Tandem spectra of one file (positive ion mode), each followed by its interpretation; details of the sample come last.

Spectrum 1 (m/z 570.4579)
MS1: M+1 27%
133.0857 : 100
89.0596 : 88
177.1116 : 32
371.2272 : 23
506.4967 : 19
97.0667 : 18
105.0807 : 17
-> C29H64NO9+; most likely C29H60O9 as [M+NH4]+. No structure assigned. Likely class: Organooxygen compounds. Retention 825 s. CE 30.
Assigned peaks: 371.2272: C16H35O9+; 177.1116: C8H17O4+; 133.0857: C6H13O3+; 89.0596: C4H9O2+
Structure candidates for C29H60O9 [M+NH4]+, most likely first: CCCCCCCCCCCC(C)OCCOCCOCCOCCOCCOCCOCCOCCO, p=0.26; CCCCCCCCCCCCCOCCOCCOCCOCCOCCOCCOCCOCCO, p=0.14; CCCCCCCCCCC(CC)OCCOCCOCCOCCOCCOCCOCCOCCO (in silico), p=0.04; CCCCCCC(CCCCCC)OCCOCCOCCOCCOCCOCCOCCOCCO (in silico), p=0.03; none of these, p=0.53

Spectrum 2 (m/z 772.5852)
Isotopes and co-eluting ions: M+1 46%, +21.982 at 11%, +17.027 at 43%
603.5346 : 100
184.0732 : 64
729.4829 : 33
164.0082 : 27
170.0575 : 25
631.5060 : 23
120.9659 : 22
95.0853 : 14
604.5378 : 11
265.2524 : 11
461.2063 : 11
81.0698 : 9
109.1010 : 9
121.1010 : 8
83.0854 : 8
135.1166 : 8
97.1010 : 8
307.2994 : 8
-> Composition C43H83NO8P+; not identified further. Likely class: Glycerophospholipids. Retention 826 s. CE 30.
Assigned peaks: 631.5060: C36H72O6P+; 603.5346: C39H71O4+; 307.2994: C21H39O+; 265.2524: C18H33O+; 184.0732: C5H15NO4P+; 170.0575: C4H13NO4P+; 135.1166: C10H15+; 121.1010: C9H13+; 109.1010: C8H13+; 97.1010: C7H13+; 95.0853: C7H11+; 83.0854: C6H11+; 81.0698: C6H9+

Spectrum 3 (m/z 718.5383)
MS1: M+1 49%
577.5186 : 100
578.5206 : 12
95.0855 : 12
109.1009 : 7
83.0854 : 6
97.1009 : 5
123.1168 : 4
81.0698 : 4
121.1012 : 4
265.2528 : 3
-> Level 3: PE 34:1 | C39H76NO8P | [M+H]+. Retention 826 s. CE 30.
Assigned peaks: 577.5186: C37H69O4+; 123.1168: C9H15+; 109.1009: C8H13+; 97.1009: C7H13+; 95.0855: C7H11+; 83.0854: C6H11+; 81.0698: C6H9+

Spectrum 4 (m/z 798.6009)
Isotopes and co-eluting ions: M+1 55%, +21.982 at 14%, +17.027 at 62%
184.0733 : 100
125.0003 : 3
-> Composition C45H85NO8P+; not identified further. Likely class: Glycerophospholipids. Retention 826 s. CE 30.
Assigned peaks: 184.0733: C5H15NO4P+

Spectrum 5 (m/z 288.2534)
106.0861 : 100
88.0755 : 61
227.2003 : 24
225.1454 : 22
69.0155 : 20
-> [M+H]+ of C16H33NO3: Lauryl diethanolamide, CCCCCCCCCCCC(=O)N(CCO)CCO, or an isomer much like it. Likely class: Fatty Acyls. Retention 826 s. CE 30.
Assigned peaks: 227.2003: C14H27O2+; 106.0861: C4H12NO2+; 88.0755: C4H10NO+
Structure candidates for C16H33NO3 [M+H]+, most likely first: Lauryl diethanolamide, CCCCCCCCCCCC(=O)N(CCO)CCO, p=0.16; none of these, p=0.84

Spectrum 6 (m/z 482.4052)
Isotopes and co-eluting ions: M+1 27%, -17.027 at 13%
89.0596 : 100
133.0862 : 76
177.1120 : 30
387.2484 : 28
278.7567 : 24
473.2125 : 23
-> C25H56NO7+; most likely C25H52O7 as [M+NH4]+. No structure assigned. Likely class: Organooxygen compounds. Retention 827 s. CE 30.
Structure candidates for C25H52O7 [M+NH4]+, most likely first: CCCCCCCCCCCCCOCCOCCOCCOCCOCCOCCO, p=0.20; none of these, p=0.80

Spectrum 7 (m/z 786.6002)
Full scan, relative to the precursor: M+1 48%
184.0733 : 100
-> Composition C44H85NO8P+; not identified further. Likely class: Glycerophospholipids. Retention 827 s. CE 30.
Assigned peaks: 184.0733: C5H15NO4P+

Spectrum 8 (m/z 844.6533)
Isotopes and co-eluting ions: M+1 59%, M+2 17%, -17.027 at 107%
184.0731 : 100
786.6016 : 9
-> No confident match or formula. Retention 827 s. CE 30.

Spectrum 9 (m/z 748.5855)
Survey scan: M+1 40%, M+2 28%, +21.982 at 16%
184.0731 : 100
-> C41H83NO8P+; most likely C41H82NO8P as [M+H]+. No structure assigned. Likely class: Glycerophospholipids. Retention 828 s. CE 30.
Assigned peaks: 184.0731: C5H15NO4P+

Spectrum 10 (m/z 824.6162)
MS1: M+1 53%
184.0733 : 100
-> C47H87NO8P+; most likely C47H86NO8P as [M+H]+. No structure assigned. Likely class: Glycerophospholipids. Retention 829 s. CE 30.
Assigned peaks: 184.0733: C5H15NO4P+

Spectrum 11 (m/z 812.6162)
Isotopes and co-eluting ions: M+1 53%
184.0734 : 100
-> [M+H]+ of PC 38:3, C46H86NO8P. Retention 829 s. CE 30.
Assigned peaks: 184.0734: C5H15NO4P+

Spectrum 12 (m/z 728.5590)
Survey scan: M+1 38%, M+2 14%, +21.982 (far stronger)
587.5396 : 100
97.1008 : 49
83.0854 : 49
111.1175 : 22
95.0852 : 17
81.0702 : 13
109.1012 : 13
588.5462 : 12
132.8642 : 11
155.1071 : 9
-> C41H79NO7P+; most likely C41H78NO7P as [M+H]+. No structure assigned. Likely class: Glycerophospholipids. Retention 829 s. CE 30.
Assigned peaks: 588.5462: C35H75NO3P+; 587.5396: C39H71O3+; 155.1071: C9H15O2+; 111.1175: C8H15+; 109.1012: C8H13+; 97.1008: C7H13+; 95.0852: C7H11+; 83.0854: C6H11+; 81.0702: C6H9+

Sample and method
Mass spectrometer: Thermo Orbitrap ID-X Tribrid
Sample: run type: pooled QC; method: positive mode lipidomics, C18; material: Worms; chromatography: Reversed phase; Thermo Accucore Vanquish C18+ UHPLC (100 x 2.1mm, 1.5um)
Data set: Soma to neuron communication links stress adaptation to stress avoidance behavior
